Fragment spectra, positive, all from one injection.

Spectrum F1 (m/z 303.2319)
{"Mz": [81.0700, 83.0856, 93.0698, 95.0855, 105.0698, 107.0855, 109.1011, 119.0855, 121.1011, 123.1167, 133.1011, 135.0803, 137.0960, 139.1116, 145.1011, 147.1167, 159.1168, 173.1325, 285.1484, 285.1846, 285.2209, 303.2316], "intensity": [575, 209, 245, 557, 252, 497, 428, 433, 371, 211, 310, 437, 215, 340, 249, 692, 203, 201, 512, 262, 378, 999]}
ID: Ion formula C20H31O2+; adduct and structure open. (p = 1.00). Retention 10.2 min.
Peak assignments: 81.0700: C6H9+ | 83.0856: C6H11+ | 93.0698: C7H9+ | 95.0855: C7H11+ | 105.0698: C8H9+ loss of C12H22O2 | 107.0855: C8H11+ loss of C12H20O2 | 109.1011: C8H13+ loss of C12H18O2 | 119.0855: C9H11+ loss of C11H20O2 | 123.1167: C9H15+ loss of C11H16O2 | 133.1011: C10H13+ loss of C10H18O2 | 135.0803: C9H11O+ loss of C11H20O | 137.0960: C9H13O+ loss of C11H18O | 139.1116: C9H15O+ loss of C11H16O | 145.1011: C11H13+ loss of C9H18O2 | 147.1167: C11H15+ loss of C9H16O2 | 159.1168: C12H15+ loss of C8H16O2 | 173.1325: C13H17+ loss of C7H14O2 | 285.2209: C20H29O+ loss of H2O | 303.2316: precursor

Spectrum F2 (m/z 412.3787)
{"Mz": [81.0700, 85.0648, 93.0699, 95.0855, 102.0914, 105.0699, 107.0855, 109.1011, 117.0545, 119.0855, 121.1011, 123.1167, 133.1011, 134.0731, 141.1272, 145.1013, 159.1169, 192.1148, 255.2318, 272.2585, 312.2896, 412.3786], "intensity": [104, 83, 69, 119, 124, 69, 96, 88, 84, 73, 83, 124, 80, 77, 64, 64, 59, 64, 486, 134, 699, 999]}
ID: Likely formula C25H49NO3 ([M+H]+, ion C25H50NO3+). (p = 0.76). Retention 10.2 min.
Ranked candidates for C25H49NO3 [M+H]+: CCCCCCCCCCCCCC(=O)OCCN1C(C)(C)CC(O)CC1(C)C (in silico), p=0.19 | other, p=0.81
Peak assignments: 81.0700: C6H9+ | 85.0648: C5H9O+ | 93.0699: C7H9+ | 95.0855: C7H11+ | 102.0914: C5H12NO+ | 105.0699: C8H9+ | 107.0855: C8H11+ | 109.1011: C8H13+ | 117.0545: C5H9O3+ | 119.0855: C9H11+ | 123.1167: C9H15+ | 133.1011: C10H13+ | 134.0731: C9H10O+• | 141.1272: C9H17O+ | 145.1013: C11H13+ | 159.1169: C12H15+ | 255.2318: C16H31O2+ loss of C9H19NO | 272.2585: C16H34NO2+ loss of C9H16O | 312.2896: C19H38NO2+ loss of C6H12O | 412.3786: precursor

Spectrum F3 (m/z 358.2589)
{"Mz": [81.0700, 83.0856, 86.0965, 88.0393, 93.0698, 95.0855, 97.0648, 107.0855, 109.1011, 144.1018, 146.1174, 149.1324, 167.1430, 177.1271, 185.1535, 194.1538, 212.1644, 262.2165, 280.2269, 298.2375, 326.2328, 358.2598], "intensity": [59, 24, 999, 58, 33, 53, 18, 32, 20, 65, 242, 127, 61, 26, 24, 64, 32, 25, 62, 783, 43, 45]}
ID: Ion formula C19H36NO5+; adduct and structure open. (p = 0.95). Retention 10.3 min.
Peak assignments: 81.0700: C6H9+ | 86.0965: C5H12N+ | 88.0393: C3H6NO2+ | 95.0855: C7H11+ | 144.1018: C7H14NO2+ | 146.1174: C7H16NO2+ | 149.1324: C11H17+ | 167.1430: C11H19O+ loss of C8H17NO4 | 194.1538: C12H20NO+ loss of C7H16O4 | 280.2269: C17H30NO2+ loss of C2H6O3 | 298.2375: C17H32NO3+ loss of C2H4O2 | 326.2328: C18H32NO4+ loss of CH4O | 358.2598: precursor

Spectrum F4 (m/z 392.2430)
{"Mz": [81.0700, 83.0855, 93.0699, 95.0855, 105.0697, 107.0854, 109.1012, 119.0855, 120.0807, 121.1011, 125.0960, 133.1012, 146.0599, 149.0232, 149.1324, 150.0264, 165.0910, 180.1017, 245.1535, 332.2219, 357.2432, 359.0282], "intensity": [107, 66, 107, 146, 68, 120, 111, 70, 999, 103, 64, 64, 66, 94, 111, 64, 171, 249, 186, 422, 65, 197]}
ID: Likely formula C22H33NO5 ([M+H]+, ion C22H34NO5+). Class: Carboxylic acids and derivatives. (p = 0.91). Retention 10.3 min.
Peak assignments: 81.0700: C6H9+ | 83.0855: C6H11+ | 93.0699: C7H9+ | 95.0855: C7H11+ | 105.0697: C8H9+ | 107.0854: C8H11+ | 109.1012: C8H13+ | 119.0855: C9H11+ | 120.0807: C8H10N+ | 125.0960: C8H13O+ | 133.1012: C10H13+ | 146.0599: C9H8NO+ | 149.0232: C8H5O3+ | 149.1324: C11H17+ | 165.0910: C10H13O2+ | 180.1017: C10H14NO2+ | 245.1535: C16H21O2+ loss of C6H13NO3 | 332.2219: C20H30NO3+ loss of C2H4O2

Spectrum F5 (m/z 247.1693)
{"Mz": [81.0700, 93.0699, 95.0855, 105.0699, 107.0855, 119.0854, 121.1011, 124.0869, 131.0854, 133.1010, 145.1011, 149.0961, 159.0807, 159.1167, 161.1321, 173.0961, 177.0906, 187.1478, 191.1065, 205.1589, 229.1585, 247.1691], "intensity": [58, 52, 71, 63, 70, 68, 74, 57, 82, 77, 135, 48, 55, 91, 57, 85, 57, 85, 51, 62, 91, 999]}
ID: Ion formula C16H23O2+; adduct and structure open. (p = 1.00). Retention 10.3 min.
Peak assignments: 81.0700: C6H9+ loss of C10H14O2 | 93.0699: C7H9+ loss of C9H14O2 | 95.0855: C7H11+ loss of C9H12O2 | 105.0699: C8H9+ loss of C8H14O2 | 107.0855: C8H11+ loss of C8H12O2 | 119.0854: C9H11+ loss of C7H12O2 | 131.0854: C10H11+ loss of C6H12O2 | 133.1010: C10H13+ loss of C6H10O2 | 145.1011: C11H13+ loss of C5H10O2 | 149.0961: C10H13O+ loss of C6H10O | 159.0807: C11H11O+ loss of C5H12O | 159.1167: C12H15+ loss of C4H8O2 | 161.1321: C12H17+ loss of C4H6O2 | 173.0961: C12H13O+ loss of C4H10O | 177.0906: C11H13O2+ loss of C5H10 | 187.1478: C14H19+ loss of C2H4O2 | 191.1065: C12H15O2+ loss of C4H8 | 205.1589: C14H21O+ loss of C2H2O | 229.1585: C16H21O+ loss of H2O | 247.1691: precursor

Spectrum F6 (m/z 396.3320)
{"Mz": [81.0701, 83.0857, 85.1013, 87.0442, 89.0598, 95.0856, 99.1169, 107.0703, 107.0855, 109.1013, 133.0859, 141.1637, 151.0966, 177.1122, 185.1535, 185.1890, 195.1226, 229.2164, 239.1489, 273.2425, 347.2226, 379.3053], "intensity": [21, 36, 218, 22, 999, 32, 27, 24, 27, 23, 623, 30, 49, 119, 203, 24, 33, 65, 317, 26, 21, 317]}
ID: Likely formula C20H42O6 ([M+NH4]+, ion C20H46NO6+). (p = 0.95). Retention 10.4 min.
Ranked candidates for C20H42O6 [M+NH4]+: 2-[2-[2-[2-(2-decoxyethoxy)ethoxy]ethoxy]ethoxy]ethanol, CCCCCCCCCCOCCOCCOCCOCCOCCO, p=0.52 | CCCCC(C)CCCCOCCOCCOCCOCCOCCO, p=0.06 | CCCCCCC(C)CCOCCOCCOCCOCCOCCO, p=0.05 | CC(C)CCCCCCCOCCOCCOCCOCCOCCO, p=0.04 | CCCCCC(C)CCCOCCOCCOCCOCCOCCO, p=0.04 | other, p=0.29
Peak assignments: 85.1013: C6H13+ | 89.0598: C4H9O2+ | 133.0859: C6H13O3+ | 151.0966: C6H15O4+ | 177.1122: C8H17O4+ | 185.1535: C11H21O2+ | 239.1489: C10H23O6+ loss of C10H23N | 379.3053: C20H43O6+ loss of NH3

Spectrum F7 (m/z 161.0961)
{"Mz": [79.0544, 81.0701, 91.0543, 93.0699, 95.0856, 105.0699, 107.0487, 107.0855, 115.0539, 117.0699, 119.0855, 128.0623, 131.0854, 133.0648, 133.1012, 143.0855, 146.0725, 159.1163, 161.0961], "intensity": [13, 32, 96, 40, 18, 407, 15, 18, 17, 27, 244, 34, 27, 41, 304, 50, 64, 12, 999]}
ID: Ion formula C11H13O+; adduct and structure open. (p = 1.00). Retention 10.4 min.
Peak assignments: 81.0701: C6H9+ loss of C5H4O | 91.0543: C7H7+ loss of C4H6O | 93.0699: C7H9+ loss of C4H4O | 95.0856: C7H11+ loss of C4H2O | 105.0699: C8H9+ loss of C3H4O | 107.0855: C8H11+ loss of C3H2O | 115.0539: C9H7+ loss of C2H6O | 117.0699: C9H9+ loss of C2H4O | 119.0855: C9H11+ loss of C2H2O | 131.0854: C10H11+ loss of CH2O | 133.0648: C9H9O+ loss of C2H4 | 133.1012: C10H13+ loss of CO | 143.0855: C11H11+ loss of H2O | 146.0725: C10H10O+• | 161.0961: precursor

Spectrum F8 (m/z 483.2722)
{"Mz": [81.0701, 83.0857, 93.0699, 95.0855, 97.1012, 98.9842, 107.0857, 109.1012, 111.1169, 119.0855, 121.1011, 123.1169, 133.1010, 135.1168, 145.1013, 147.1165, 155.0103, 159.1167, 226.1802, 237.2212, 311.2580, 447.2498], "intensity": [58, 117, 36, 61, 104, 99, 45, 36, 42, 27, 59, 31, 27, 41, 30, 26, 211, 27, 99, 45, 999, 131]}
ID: Likely formula C22H43O9P ([M+H]+, ion C22H44O9P+). Class: Glycerophospholipids. (p = 0.96). Retention 10.5 min.
Peak assignments: 81.0701: C6H9+ | 83.0857: C6H11+ | 95.0855: C7H11+ | 97.1012: C7H13+ | 98.9842: H4O4P+ | 107.0857: C8H11+ | 111.1169: C8H15+ | 135.1168: C10H15+ | 155.0103: C3H8O5P+ | 237.2212: C16H29O+ | 311.2580: C19H35O3+ loss of C3H9O6P | 447.2498: C22H40O7P+ loss of 2 H2O

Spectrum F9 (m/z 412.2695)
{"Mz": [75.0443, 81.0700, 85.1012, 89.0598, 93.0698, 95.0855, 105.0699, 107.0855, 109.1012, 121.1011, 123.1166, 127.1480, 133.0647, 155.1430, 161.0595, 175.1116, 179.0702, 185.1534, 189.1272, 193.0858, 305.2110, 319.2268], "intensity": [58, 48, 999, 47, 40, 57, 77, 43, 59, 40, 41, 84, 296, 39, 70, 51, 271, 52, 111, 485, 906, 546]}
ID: Ion formula C22H38NO6+; adduct and structure open. (p = 0.96). Retention 10.6 min.
Peak assignments: 75.0443: C3H7O2+ | 81.0700: C6H9+ | 85.1012: C6H13+ | 93.0698: C7H9+ | 95.0855: C7H11+ | 105.0699: C8H9+ | 107.0855: C8H11+ | 109.1012: C8H13+ | 123.1166: C9H15+ | 127.1480: C9H19+ | 133.0647: C9H9O+ | 161.0595: C10H9O2+ | 175.1116: C12H15O+ | 179.0702: C10H11O3+ | 185.1534: C11H21O2+ | 189.1272: C13H17O+ | 193.0858: C11H13O3+ | 305.2110: C19H29O3+ loss of C3H9NO3 | 319.2268: C20H31O3+ loss of C2H7NO3

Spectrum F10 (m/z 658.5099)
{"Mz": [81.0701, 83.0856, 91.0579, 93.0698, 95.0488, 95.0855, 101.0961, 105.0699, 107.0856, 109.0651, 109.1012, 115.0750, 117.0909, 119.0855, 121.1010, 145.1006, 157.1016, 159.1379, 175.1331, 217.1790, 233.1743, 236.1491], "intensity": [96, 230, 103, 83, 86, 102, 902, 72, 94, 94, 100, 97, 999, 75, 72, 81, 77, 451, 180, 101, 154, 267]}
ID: Ion formula C33H72NO11+; adduct and structure open. (p = 0.96). Retention 10.6 min.
Peak assignments: 81.0701: C6H9+ | 83.0856: C6H11+ | 93.0698: C7H9+ | 95.0488: C6H7O+ | 95.0855: C7H11+ | 101.0961: C6H13O+ | 105.0699: C8H9+ | 107.0856: C8H11+ | 109.0651: C7H9O+ | 109.1012: C8H13+ | 115.0750: C6H11O2+ | 117.0909: C6H13O2+ | 119.0855: C9H11+ | 145.1006: C11H13+ | 157.1016: C12H13+ | 159.1379: C9H19O2+ | 175.1331: C9H19O3+ | 217.1790: C12H25O3+ | 233.1743: C12H25O4+ | 236.1491: C10H22NO5+

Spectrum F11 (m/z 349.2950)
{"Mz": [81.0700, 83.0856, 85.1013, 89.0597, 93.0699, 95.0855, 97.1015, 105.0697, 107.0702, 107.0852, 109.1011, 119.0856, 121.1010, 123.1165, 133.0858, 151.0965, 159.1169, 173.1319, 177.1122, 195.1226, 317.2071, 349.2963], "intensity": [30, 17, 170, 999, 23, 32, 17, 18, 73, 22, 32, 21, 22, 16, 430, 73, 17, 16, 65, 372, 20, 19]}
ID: Likely formula C19H40O5 ([M+H]+, ion C19H41O5+). (p = 0.98). Retention 10.7 min.
Ranked candidates for C19H40O5 [M+H]+: 2-[2-[2-(2-undecoxyethoxy)ethoxy]ethoxy]ethanol, CCCCCCCCCCCOCCOCCOCCOCCO, p=0.30 | 2-[2-[2-[2-(3-methyldecoxy)ethoxy]ethoxy]ethoxy]ethanol, CCCCCCCC(C)CCOCCOCCOCCOCCO, p=0.06 | 2-[2-[2-[2-(2-methyldecoxy)ethoxy]ethoxy]ethoxy]ethanol, CCCCCCCCC(C)COCCOCCOCCOCCO, p=0.05 | 2-[2-[2-[2-(9-methyldecoxy)ethoxy]ethoxy]ethoxy]ethanol, CC(C)CCCCCCCCOCCOCCOCCOCCO, p=0.04 | 2-[2-[2-[2-(4-methyldecoxy)ethoxy]ethoxy]ethoxy]ethanol, CCCCCCC(C)CCCOCCOCCOCCOCCO, p=0.03 | other, p=0.52
Peak assignments: 85.1013: C6H13+ | 107.0702: C4H11O3+ | 151.0965: C6H15O4+ loss of C13H26O | 195.1226: C8H19O5+ loss of C11H22 | 349.2963: precursor

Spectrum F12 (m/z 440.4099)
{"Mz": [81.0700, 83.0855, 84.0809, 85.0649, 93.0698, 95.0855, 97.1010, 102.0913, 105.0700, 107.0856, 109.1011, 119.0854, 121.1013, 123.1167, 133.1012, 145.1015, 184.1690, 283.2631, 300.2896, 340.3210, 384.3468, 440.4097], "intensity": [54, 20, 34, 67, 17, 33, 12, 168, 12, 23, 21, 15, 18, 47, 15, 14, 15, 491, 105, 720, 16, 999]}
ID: Likely formula C27H53NO3 ([M+H]+, ion C27H54NO3+). (p = 0.95). Retention 10.7 min.
Ranked candidates for C27H53NO3 [M+H]+: CCCCCCCCCCCCCCCC(=O)OCCN1C(C)(C)CC(O)CC1(C)C (in silico), p=0.20 | other, p=0.80
Peak assignments: 81.0700: C6H9+ | 84.0809: C5H10N+ | 85.0649: C5H9O+ | 95.0855: C7H11+ | 102.0913: C5H12NO+ | 123.1167: C9H15+ | 283.2631: C18H35O2+ loss of C9H19NO | 300.2896: C18H38NO2+ loss of C9H16O | 340.3210: C21H42NO2+ loss of C6H12O | 440.4097: precursor

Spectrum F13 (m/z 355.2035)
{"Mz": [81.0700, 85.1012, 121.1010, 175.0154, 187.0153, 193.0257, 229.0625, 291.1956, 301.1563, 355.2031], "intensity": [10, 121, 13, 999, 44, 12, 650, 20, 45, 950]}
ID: Likely formula C19H31O4P ([M+H]+, ion C19H32O4P+). Class: Organic phosphoric acids and derivatives. (p = 0.93). Retention 10.8 min.
Peak assignments: 85.1012: C6H13+ | 175.0154: C6H8O4P+ loss of C13H24 | 187.0153: C7H8O4P+ loss of C12H24 | 229.0625: C10H14O4P+ loss of C9H18 | 301.1563: C15H26O4P+ loss of C4H6 | 355.2031: precursor

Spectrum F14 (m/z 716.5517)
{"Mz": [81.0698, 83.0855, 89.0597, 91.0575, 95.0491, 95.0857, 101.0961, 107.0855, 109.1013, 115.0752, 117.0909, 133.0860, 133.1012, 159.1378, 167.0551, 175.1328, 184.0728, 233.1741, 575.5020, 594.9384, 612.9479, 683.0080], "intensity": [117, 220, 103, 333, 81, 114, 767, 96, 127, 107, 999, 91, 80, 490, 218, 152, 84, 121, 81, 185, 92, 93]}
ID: Likely formula C36H74O12 ([M+NH4]+, ion C36H78NO12+). (p = 0.92). Retention 10.8 min.
Ranked candidates for C36H74O12 [M+NH4]+: CC(O)COC(C)COC(C)COC(C)COC(C)COC(C)COC(C)COC(C)COC(C)COC(C)COC(C)COC(C)C (in silico), p=0.10 | other, p=0.90
Peak assignments: 81.0698: C6H9+ | 83.0855: C6H11+ | 89.0597: C4H9O2+ | 95.0491: C6H7O+ | 95.0857: C7H11+ | 101.0961: C6H13O+ | 107.0855: C8H11+ | 109.1013: C8H13+ | 115.0752: C6H11O2+ | 117.0909: C6H13O2+ | 133.0860: C6H13O3+ | 133.1012: C10H13+ | 159.1378: C9H19O2+ | 167.0551: C5H11O6+ | 175.1328: C9H19O3+ | 233.1741: C12H25O4+

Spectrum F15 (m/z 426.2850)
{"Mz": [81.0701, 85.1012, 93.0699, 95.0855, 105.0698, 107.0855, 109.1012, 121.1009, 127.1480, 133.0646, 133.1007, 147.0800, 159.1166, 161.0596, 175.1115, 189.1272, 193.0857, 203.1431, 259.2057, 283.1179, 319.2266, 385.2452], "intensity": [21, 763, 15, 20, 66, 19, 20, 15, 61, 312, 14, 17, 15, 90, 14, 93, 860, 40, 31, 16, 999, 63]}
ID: Ion formula C23H40NO6+; adduct and structure open. (p = 0.97). Retention 11.0 min.
Peak assignments: 85.1012: C6H13+ | 105.0698: C8H9+ | 127.1480: C9H19+ | 133.0646: C9H9O+ | 161.0596: C10H9O2+ | 189.1272: C13H17O+ | 193.0857: C11H13O3+ | 319.2266: C20H31O3+ loss of C3H9NO3

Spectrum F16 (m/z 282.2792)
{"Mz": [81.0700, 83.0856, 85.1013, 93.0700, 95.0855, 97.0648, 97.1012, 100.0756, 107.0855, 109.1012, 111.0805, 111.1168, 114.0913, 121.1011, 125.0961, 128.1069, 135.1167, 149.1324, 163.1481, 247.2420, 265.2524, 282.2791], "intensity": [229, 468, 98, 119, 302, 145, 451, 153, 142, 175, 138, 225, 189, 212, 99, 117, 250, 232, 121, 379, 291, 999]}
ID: Ion formula C18H36NO+; adduct and structure open. Class: Fatty Acyls. Possibly formed in the source. (p = 1.00). Retention 11.3 min.
Peak assignments: 81.0700: C6H9+ | 83.0856: C6H11+ loss of C12H25NO | 85.1013: C6H13+ loss of C12H23NO | 93.0700: C7H9+ loss of C11H27NO | 95.0855: C7H11+ loss of C11H25NO | 97.0648: C6H9O+ loss of C12H27N | 97.1012: C7H13+ loss of C11H23NO | 100.0756: C5H10NO+ loss of C13H26 | 107.0855: C8H11+ loss of C10H25NO | 109.1012: C8H13+ loss of C10H23NO | 111.0805: C7H11O+ loss of C11H25N | 111.1168: C8H15+ loss of C10H21NO | 114.0913: C6H12NO+ loss of C12H24 | 125.0961: C8H13O+ loss of C10H23N | 128.1069: C7H14NO+ loss of C11H22 | 135.1167: C10H15+ loss of C8H21NO | 149.1324: C11H17+ loss of C7H19NO | 247.2420: C18H31+ loss of H2O + NH3 | 265.2524: C18H33O+ loss of NH3 | 282.2791: precursor

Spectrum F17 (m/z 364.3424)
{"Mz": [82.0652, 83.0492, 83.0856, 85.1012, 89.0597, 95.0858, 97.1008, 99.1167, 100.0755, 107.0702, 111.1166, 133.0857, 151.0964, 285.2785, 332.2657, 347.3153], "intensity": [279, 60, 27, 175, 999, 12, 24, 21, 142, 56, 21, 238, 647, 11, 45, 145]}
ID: Ion formula C20H46NO4+; adduct and structure open. (p = 1.00). Retention 11.4 min.
Peak assignments: 83.0492: C5H7O+ | 85.1012: C6H13+ | 107.0702: C4H11O3+ | 151.0964: C6H15O4+ | 347.3153: C20H43O4+ loss of NH3

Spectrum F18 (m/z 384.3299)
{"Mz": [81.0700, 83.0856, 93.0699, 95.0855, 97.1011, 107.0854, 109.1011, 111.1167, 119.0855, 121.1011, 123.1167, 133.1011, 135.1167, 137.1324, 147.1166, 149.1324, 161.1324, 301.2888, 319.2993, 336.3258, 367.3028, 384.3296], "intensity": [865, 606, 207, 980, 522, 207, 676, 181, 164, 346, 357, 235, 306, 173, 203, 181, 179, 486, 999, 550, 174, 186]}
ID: Likely formula C23H45NOS ([M+H]+, ion C23H46NOS+). (p = 0.85). Retention 11.9 min.
Peak assignments: 81.0700: C6H9+ | 83.0856: C6H11+ | 93.0699: C7H9+ | 95.0855: C7H11+ | 97.1011: C7H13+ | 107.0854: C8H11+ | 109.1011: C8H13+ | 111.1167: C8H15+ | 119.0855: C9H11+ | 123.1167: C9H15+ | 133.1011: C10H13+ | 135.1167: C10H15+ | 137.1324: C10H17+ | 147.1166: C11H15+ | 149.1324: C11H17+ | 161.1324: C12H17+ | 301.2888: C22H37+ loss of CH9NOS | 319.2993: C22H39O+ loss of CH7NS | 336.3258: C22H42NO+ loss of CH4S | 367.3028: C23H43OS+ loss of NH3 | 384.3296: precursor

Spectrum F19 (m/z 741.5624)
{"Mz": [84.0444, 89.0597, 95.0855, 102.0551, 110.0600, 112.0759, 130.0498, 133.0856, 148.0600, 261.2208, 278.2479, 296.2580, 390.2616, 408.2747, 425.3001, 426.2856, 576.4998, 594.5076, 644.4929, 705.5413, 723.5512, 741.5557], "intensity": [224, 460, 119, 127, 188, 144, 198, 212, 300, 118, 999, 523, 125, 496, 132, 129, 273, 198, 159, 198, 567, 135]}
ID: Ion formula probably C41H77N2O9+. (p = 0.65). Retention 12.1 min.
Peak assignments: 84.0444: C4H6NO+ | 95.0855: C7H11+ | 102.0551: C4H8NO2+ | 110.0600: C6H8NO+ | 112.0759: C6H10NO+ | 130.0498: C5H8NO3+ | 148.0600: C5H10NO4+ | 261.2208: C18H29O+ | 278.2479: C18H32NO+ | 296.2580: C18H34NO2+ | 408.2747: C23H38NO5+ | 425.3001: C23H41N2O5+ | 426.2856: C23H40NO6+ | 576.4998: C36H66NO4+ loss of C5H11NO5 | 594.5076: C36H68NO5+ loss of C5H9NO4 | 705.5413: C41H73N2O7+ loss of 2 H2O | 723.5512: C41H75N2O8+ loss of H2O | 741.5557: precursor

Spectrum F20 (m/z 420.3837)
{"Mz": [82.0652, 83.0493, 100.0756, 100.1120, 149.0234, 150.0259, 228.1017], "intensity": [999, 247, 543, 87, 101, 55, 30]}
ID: Ion formula C27H50NO2+; adduct and structure open. (p = 0.94). Retention 12.5 min.
Peak assignments: 82.0652: C5H8N+ | 83.0493: C5H7O+ | 100.0756: C5H10NO+ | 100.1120: C6H14N+

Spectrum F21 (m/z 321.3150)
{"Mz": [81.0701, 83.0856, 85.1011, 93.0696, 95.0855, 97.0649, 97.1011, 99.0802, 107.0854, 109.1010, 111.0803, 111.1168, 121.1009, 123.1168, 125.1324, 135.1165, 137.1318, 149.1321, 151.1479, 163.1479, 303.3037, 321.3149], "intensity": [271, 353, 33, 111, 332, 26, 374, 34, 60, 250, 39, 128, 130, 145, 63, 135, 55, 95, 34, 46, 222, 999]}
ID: Ion formula C22H41O+; adduct and structure open. Possibly formed in the source. (p = 1.00). Retention 12.5 min.
Peak assignments: 81.0701: C6H9+ | 83.0856: C6H11+ | 85.1011: C6H13+ | 93.0696: C7H9+ | 95.0855: C7H11+ | 97.0649: C6H9O+ | 97.1011: C7H13+ | 99.0802: C6H11O+ | 107.0854: C8H11+ | 109.1010: C8H13+ | 111.0803: C7H11O+ | 111.1168: C8H15+ | 123.1168: C9H15+ loss of C13H26O | 125.1324: C9H17+ loss of C13H24O | 135.1165: C10H15+ loss of C12H26O | 137.1318: C10H17+ loss of C12H24O | 149.1321: C11H17+ loss of C11H24O | 151.1479: C11H19+ loss of C11H22O | 163.1479: C12H19+ loss of C10H22O | 303.3037: C22H39+ loss of H2O | 321.3149: precursor

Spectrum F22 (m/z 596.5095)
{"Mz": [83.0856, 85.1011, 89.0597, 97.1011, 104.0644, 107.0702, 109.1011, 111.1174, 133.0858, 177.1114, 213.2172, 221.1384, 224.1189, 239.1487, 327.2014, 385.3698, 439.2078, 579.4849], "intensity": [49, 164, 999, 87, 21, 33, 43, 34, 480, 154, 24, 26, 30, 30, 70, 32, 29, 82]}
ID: Likely formula C32H66O8 ([M+NH4]+, ion C32H70NO8+). Class: Organooxygen compounds. (p = 0.95). Retention 12.6 min.
Ranked candidates for C32H66O8 [M+NH4]+: CCCCCCCCCCCCCCCCCCOCCOCCOCCOCCOCCOCCOCCO, p=0.51 | other, p=0.49
Peak assignments: 83.0856: C6H11+ | 85.1011: C6H13+ | 97.1011: C7H13+ | 109.1011: C8H13+ | 327.2014: C14H31O8+ | 579.4849: C32H67O8+ loss of NH3

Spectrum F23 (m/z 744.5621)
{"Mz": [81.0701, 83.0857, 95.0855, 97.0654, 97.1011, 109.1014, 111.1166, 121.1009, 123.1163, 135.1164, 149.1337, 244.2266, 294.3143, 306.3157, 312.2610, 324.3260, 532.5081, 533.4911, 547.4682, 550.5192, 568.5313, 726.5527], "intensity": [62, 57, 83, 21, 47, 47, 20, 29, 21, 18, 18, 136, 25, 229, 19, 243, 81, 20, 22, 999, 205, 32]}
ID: Likely formula C41H77NO10 ([M+H]+, ion C41H78NO10+). (p = 0.93). Retention 12.7 min.
Ranked candidates for C41H77NO10 [M+H]+: CCCCCCCCCCCCC(O)C(=O)NC(COC1OC(C(=O)O)C(O)C(O)C1O)C(O)CCCCCCCCCC1CC1CCCCCC, p=0.50 | other, p=0.50
Peak assignments: 81.0701: C6H9+ | 83.0857: C6H11+ | 95.0855: C7H11+ | 97.1011: C7H13+ | 109.1014: C8H13+ | 244.2266: C14H30NO2+ | 306.3157: C21H40N+ | 324.3260: C21H42NO+ | 532.5081: C35H66NO2+ | 550.5192: C35H68NO3+ loss of C6H10O7 | 568.5313: C35H70NO4+ loss of C6H8O6

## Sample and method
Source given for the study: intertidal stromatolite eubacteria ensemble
Mass spectrometer: Q Exactive
Run details: setting: stromatolite barrage pool; material: pool water (dissolved organic matter); extract: methanol (100%); site: S2; method: C18 reverse phase, positive ESI, Q Exactive
Data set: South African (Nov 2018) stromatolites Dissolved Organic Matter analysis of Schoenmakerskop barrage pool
